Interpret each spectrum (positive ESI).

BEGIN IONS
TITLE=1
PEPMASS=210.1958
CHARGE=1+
96.0807 64 C6H10N+
98.0963 153 C6H12N+
100.1121 32
113.1072 91 C6H13N2+ (loss of C6H11N)
128.0703 23
136.1117 39
138.1275 262 C9H16N+ (loss of C3H8N2)
148.1119 47
149.1197 54
150.0911 62
150.1275 94 C10H16N+ (loss of C2H8N2)
151.1228 51 C9H15N2+ (loss of C3H9N)
152.1065 21
153.1384 999 C9H17N2+ (loss of C3H7N)
164.1067 58
168.1380 80
178.1226 26
192.1374 61
193.1696 106 C12H21N2+ (loss of NH3)
END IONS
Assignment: Likely formula C12H23N3 ([M+H]+, ion C12H24N3+). tR 63.0 min.

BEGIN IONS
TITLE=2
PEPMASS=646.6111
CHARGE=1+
95.0851 188 C7H11+
97.1011 119 C7H13+
107.0860 81 C8H11+
109.1010 191 C8H13+
121.1001 72 C9H13+
123.1162 72 C9H15+
135.1168 99 C10H15+
156.9616 117
174.9723 144
245.2244 64
252.2678 133 C17H34N+
262.2522 64 C18H32N+
264.2678 999 C18H34N+
265.2712 99
266.2832 72 C18H36N+
270.2289 91
280.2630 63 C18H34NO+
282.2782 174 C18H36NO+
284.2955 85 C18H38NO+
287.2366 108 C20H31O+
288.2396 97
628.6055 95
END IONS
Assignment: Lipid: Cer 18:1;O2/24:2 (C42H79NO3, [M+H]+). tR 63.1 min.

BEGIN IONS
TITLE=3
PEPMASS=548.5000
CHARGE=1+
94.8812 53
95.0851 81 C7H11+
97.1006 115 C7H13+
107.0490 61 C7H7O+
109.1015 210 C8H13+
111.1171 83 C8H15+
123.1166 164 C9H15+
151.1471 94 C11H19+
252.2675 117 C17H34N+
252.7160 58
264.2680 999 C18H34N+
282.2789 208 C18H36NO+
310.3076 75
315.1380 55
382.8493 51
464.1913 61
490.3529 74
516.4365 53
518.0190 61
530.5349 103
548.5065 540 C35H66NO3+ (precursor)
END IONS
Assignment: [M+H]+ of Cer 18:1;O2/17:2, C35H65NO3 (rule-based lipid annotation). tR 63.2 min.

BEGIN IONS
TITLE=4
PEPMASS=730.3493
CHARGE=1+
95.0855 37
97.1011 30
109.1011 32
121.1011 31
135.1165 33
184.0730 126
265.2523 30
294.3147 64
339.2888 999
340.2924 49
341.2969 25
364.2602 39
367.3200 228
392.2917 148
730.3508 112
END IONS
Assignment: Formula C39H45F2N7O5 ([M+H]+), rings plus double bonds: 20. No structure assigned. tR 63.3 min.

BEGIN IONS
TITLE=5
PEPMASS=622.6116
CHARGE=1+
95.0854 52 C7H11+
97.1011 31
109.1011 42 C8H13+
123.1166 23
238.2524 31
252.2680 51 C17H34N+
253.2719 28
256.2630 57 C16H34NO+
264.2682 314 C18H34N+
265.2567 127
266.2848 138 C18H36N+
282.2787 287 C18H36NO+
283.2819 23
284.2945 318 C18H38NO+
300.2893 417 C18H38NO2+
302.3050 69 C18H40NO2+
338.3410 32
340.3569 123 C22H46NO+
586.5906 73 C40H76NO+ (loss of 2 H2O)
604.6010 999 C40H78NO2+ (loss of H2O)
END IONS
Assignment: Lipid: Cer 18:1;O2/22:0 (C40H79NO3, [M+H]+). tR 63.4 min.

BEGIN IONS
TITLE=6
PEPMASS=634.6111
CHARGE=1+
95.0856 184 C7H11+
97.1008 107 C7H13+
109.1007 111 C8H13+
110.1041 57
121.1010 124 C9H13+
123.1163 163 C9H15+
133.0857 228
135.1166 74 C10H15+
137.1315 90 C10H17+
158.9905 48
184.0729 49
252.2697 150
264.2684 912 C18H34N+
265.0221 53
265.2565 63
282.2782 402 C18H36NO+
284.2946 66 C18H38NO+
291.2307 150 C19H31O2+
616.5938 171
616.6746 68
632.0220 48
634.6105 999 C41H80NO3+ (precursor)
END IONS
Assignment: Head-group and chain ions give ceramide: Cer 18:1;O2/23:1, C41H79NO3, [M+H]+. tR 63.6 min.

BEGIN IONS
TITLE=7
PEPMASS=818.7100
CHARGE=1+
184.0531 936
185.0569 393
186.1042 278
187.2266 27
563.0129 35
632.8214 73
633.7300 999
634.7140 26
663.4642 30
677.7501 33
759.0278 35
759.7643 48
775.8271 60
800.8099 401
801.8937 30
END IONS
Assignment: Unknown. tR 63.9 min.

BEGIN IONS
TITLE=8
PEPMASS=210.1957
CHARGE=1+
96.0807 74 C6H10N+
98.0963 196 C6H12N+
100.1120 22
113.1072 100 C6H13N2+ (loss of C6H11N)
136.1119 39
138.1275 253 C9H16N+ (loss of C3H8N2)
148.1120 41
149.1198 57
150.0912 56
150.1275 77 C10H16N+ (loss of C2H8N2)
151.1227 52 C9H15N2+ (loss of C3H9N)
152.1077 22
153.1384 999 C9H17N2+ (loss of C3H7N)
164.1066 51
167.1541 25
168.1381 85
178.1224 23
192.1380 73
193.1696 85 C12H21N2+ (loss of NH3)
END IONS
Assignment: Likely formula C12H23N3 ([M+H]+, ion C12H24N3+). tR 64.0 min.

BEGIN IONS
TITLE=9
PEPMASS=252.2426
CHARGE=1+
96.0807 35
98.0963 96 C6H12N+
99.0915 20
138.1274 98 C9H16N+
140.1430 999 C9H18N+
153.1383 454 C9H17N2+ (loss of C6H13N)
155.1540 61 C9H19N2+ (loss of C6H11N)
180.1742 88 C12H22N+ (loss of C3H8N2)
195.1851 247 C12H23N2+ (loss of C3H7N)
235.2166 28
252.2440 72 C15H30N3+ (precursor)
END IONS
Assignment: Likely formula C15H29N3 ([M+H]+, ion C15H30N3+). tR 64.0 min.

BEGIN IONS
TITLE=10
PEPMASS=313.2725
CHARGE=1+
95.0855 117 C7H11+
97.1011 46 C7H13+
103.0753 18 C5H11O2+
109.1011 86 C8H13+
111.1167 14 C8H15+
117.0909 8 C6H13O2+
123.1166 48 C9H15+
125.1321 8 C9H17+
131.1065 7 C7H15O2+
137.1324 20 C10H17+
151.1476 9 C11H19+
165.1642 6 C12H21+
173.1528 6 C10H21O2+
187.1696 5
221.2262 11 C16H29+ (loss of C3H8O3)
239.2367 44 C16H31O+ (loss of C3H6O2)
257.2473 135 C16H33O2+ (loss of C3H4O)
313.2732 999 C19H37O3+ (precursor)
END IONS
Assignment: Composition C19H37O3+; not identified further. Class: Glycerolipids. tR 64.0 min.

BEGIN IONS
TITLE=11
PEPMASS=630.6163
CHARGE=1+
95.0855 24
252.2684 132 C17H34N+
253.2719 87
264.2683 999 C18H34N+
265.2716 731
282.2789 239 C18H36NO+
283.2823 161
613.6106 53
630.6172 34 C42H80NO2+ (precursor)
END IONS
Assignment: Cer 18:1;O2/24:1, C42H81NO3, [M+H-H2O]+; ceramide by its class-specific fragments. tR 64.5 min.

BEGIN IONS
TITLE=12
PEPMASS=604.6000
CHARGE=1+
252.2681 130 C17H34N+
264.2681 999 C18H34N+
282.2787 204 C18H36NO+
292.2993 46 C20H38N+
340.3570 27
586.5908 28
604.5928 42
END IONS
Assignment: Cer 18:1;O2/22:0, C40H79NO3, [M+H-H2O]+; ceramide by its class-specific fragments. Double-bond positions are not determined. tR 64.5 min.

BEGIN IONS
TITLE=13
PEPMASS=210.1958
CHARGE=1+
96.0806 144 C6H10N+
98.0963 226 C6H12N+
100.1120 72 C6H14N+
110.0960 27
113.1073 78 C6H13N2+ (loss of C6H11N)
128.0703 26
136.1119 57 C9H14N+ (loss of C3H10N2)
138.1274 217 C9H16N+ (loss of C3H8N2)
148.1117 67
149.1195 74
150.0912 69
150.1273 118 C10H16N+ (loss of C2H8N2)
151.1227 68 C9H15N2+ (loss of C3H9N)
152.1068 29
153.1082 24
153.1383 999 C9H17N2+ (loss of C3H7N)
164.1066 82
168.1378 117
178.1225 30
192.1376 87
193.1696 102 C12H21N2+ (loss of NH3)
END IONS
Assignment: Likely formula C12H23N3 ([M+H]+, ion C12H24N3+). tR 65.1 min.

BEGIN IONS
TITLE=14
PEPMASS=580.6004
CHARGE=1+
95.0854 918 C7H11+
96.0885 116
97.1011 452 C7H13+
109.1010 667 C8H13+
111.1168 209 C8H15+
121.1011 98 C9H13+
123.1166 334 C9H15+
240.2682 999 C16H34N+
268.2991 470 C18H38N+
282.3147 162 C19H40N+
285.2957 99
296.2947 105 C19H38NO+
296.3305 714 C20H42N+
300.3238 187
312.3265 114 C20H42NO+
324.3616 640 C22H46N+
352.3943 286 C24H50N+
506.5653 167 C35H72N+ (loss of C3H6O2)
534.5586 450 C36H72NO+ (loss of C2H6O)
537.5784 168
562.5740 235
562.6443 321
END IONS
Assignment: Likely formula C38H77NO2 ([M+H]+, ion C38H78NO2+). tR 65.3 min.

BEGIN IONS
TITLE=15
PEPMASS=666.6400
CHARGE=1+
90.9842 42
137.8890 43
147.9417 44
148.0330 43
219.7542 44
237.9809 45
264.2686 180 C18H34N+
282.2782 360 C18H36NO+
300.2892 303 C18H38NO2+
311.2942 225 C20H39O2+
318.2989 132 C18H40NO3+
341.3093 58
373.0688 46
498.2699 51
550.5096 44
553.3341 75
554.3328 103
614.2755 44
630.6121 102
635.1685 53
648.6255 999 C42H82NO3+ (loss of H2O)
649.5459 121
END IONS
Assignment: Likely formula C42H83NO4 ([M+H]+, ion C42H84NO4+). Class: Sphingolipids. tR 65.3 min.

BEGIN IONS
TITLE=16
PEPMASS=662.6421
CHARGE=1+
107.0847 75 C8H11+
123.1163 129 C9H15+
167.8903 78
187.1458 87
218.8684 75
252.2665 146
264.2679 999 C18H34N+
282.2777 215 C18H36NO+
294.3201 72
300.2847 104
304.0314 88
380.6656 97
516.6138 86
644.6814 211
END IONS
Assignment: [M+H]+ of Cer 18:1;O2/25:1, C43H83NO3 (rule-based lipid annotation). tR 65.4 min.

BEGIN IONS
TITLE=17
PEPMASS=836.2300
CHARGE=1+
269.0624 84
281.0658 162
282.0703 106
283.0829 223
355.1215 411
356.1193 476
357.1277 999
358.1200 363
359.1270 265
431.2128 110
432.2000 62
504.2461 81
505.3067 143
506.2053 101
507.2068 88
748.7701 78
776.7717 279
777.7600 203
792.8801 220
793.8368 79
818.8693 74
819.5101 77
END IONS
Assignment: Not annotated. tR 65.8 min.

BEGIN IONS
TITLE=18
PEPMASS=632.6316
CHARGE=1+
252.2684 148 C17H34N+
264.2683 999 C18H34N+
265.2718 80
282.2788 237 C18H36NO+
292.2995 130 C20H38N+
310.3101 25
368.3883 29
END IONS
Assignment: Composition C42H82NO2+; not identified further. Class: Sphingolipids. tR 66.2 min.

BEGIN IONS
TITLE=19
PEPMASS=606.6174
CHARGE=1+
95.0855 62 C7H11+
97.1011 41 C7H13+
109.1011 67 C8H13+
123.1166 26
278.2841 23
284.2945 999 C18H38NO+
312.3257 46 C20H42NO+
323.3303 28
340.3570 240 C22H46NO+
588.6066 35
END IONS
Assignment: Ion formula probably C40H80NO2+. tR 66.7 min.

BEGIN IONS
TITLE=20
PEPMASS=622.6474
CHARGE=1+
95.0855 60 C7H11+
97.1011 87 C7H13+
98.0964 48 C6H12N+
109.1011 49 C8H13+
111.1168 40
267.2679 358 C18H35O+
268.2996 150 C18H38N+
280.2995 120 C19H38N+
284.2945 125 C18H38NO+
296.3307 54 C20H42N+
298.3102 288 C19H40NO+
310.3102 39
312.3258 142 C20H42NO+
323.3303 427 C22H43O+
336.3619 58 C23H46N+
338.3769 42 C23H48N+
340.3569 124 C22H46NO+
352.3599 71
354.3727 262 C23H48NO+
368.3879 51 C24H50NO+
604.6384 999 C41H82NO+ (loss of H2O)
622.6478 563 C41H84NO2+ (precursor)
END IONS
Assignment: Likely formula C41H83NO2 ([M+H]+, ion C41H84NO2+). tR 66.9 min.

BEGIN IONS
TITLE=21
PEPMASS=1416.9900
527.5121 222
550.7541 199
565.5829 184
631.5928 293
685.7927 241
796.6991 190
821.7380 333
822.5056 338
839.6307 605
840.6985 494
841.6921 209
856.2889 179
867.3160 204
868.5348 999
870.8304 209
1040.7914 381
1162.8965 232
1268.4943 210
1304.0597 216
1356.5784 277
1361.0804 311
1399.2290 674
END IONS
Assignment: No annotation. tR 66.9 min.

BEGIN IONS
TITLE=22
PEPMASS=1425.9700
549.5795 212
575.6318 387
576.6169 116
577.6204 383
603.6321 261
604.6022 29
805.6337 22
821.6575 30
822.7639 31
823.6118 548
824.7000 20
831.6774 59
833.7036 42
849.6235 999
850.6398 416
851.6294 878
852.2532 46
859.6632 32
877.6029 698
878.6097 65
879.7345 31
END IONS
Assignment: Unassigned. tR 67.1 min.

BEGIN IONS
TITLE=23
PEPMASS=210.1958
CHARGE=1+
96.0806 181 C6H10N+
98.0962 225 C6H12N+
100.1118 87 C6H14N+
110.0601 32
110.0963 33
113.1072 89 C6H13N2+ (loss of C6H11N)
128.0701 32
136.1118 56 C9H14N+ (loss of C3H10N2)
138.1273 193 C9H16N+ (loss of C3H8N2)
148.1115 69
149.1195 91
150.0908 80
150.1273 118 C10H16N+ (loss of C2H8N2)
151.1225 95 C9H15N2+ (loss of C3H9N)
152.1069 36
153.1383 999 C9H17N2+ (loss of C3H7N)
164.1066 110
168.1376 133
178.1223 42
182.1898 35
192.1376 75
193.1698 102 C12H21N2+ (loss of NH3)
END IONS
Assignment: Likely formula C12H23N3 ([M+H]+, ion C12H24N3+). tR 67.3 min.

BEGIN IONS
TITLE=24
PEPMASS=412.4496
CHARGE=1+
282.3150 644 C19H40N+
283.3223 37
284.3307 288 C19H42N+
300.3254 999 C19H42NO+
368.4241 24
412.4503 263 C27H58NO+ (precursor)
END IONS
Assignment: Likely formula C27H58NO ([M]+, ion C27H58NO+). Class: Organonitrogen compounds. tR 67.4 min.

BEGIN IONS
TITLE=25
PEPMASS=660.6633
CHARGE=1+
252.2682 128 C17H34N+
264.2682 999 C18H34N+
280.2995 23
282.2788 204 C18H36NO+
292.2995 199 C20H38N+
310.3101 37
396.4194 24
END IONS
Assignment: Cer 18:1;O2/26:0, C44H87NO3, [M+H-H2O]+; ceramide by its class-specific fragments. tR 67.7 min.

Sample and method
Organism: Homo sapiens
Acquired on: LTQ Orbitrap Velos
Material: primary human airway epithelial cells
Method: lipidomics, positive mode, LTQ Orbitrap Velos, HSS T3 column
Extract: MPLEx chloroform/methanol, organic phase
Time: 0 h
Treatment: icMERS-CoV infection
Title: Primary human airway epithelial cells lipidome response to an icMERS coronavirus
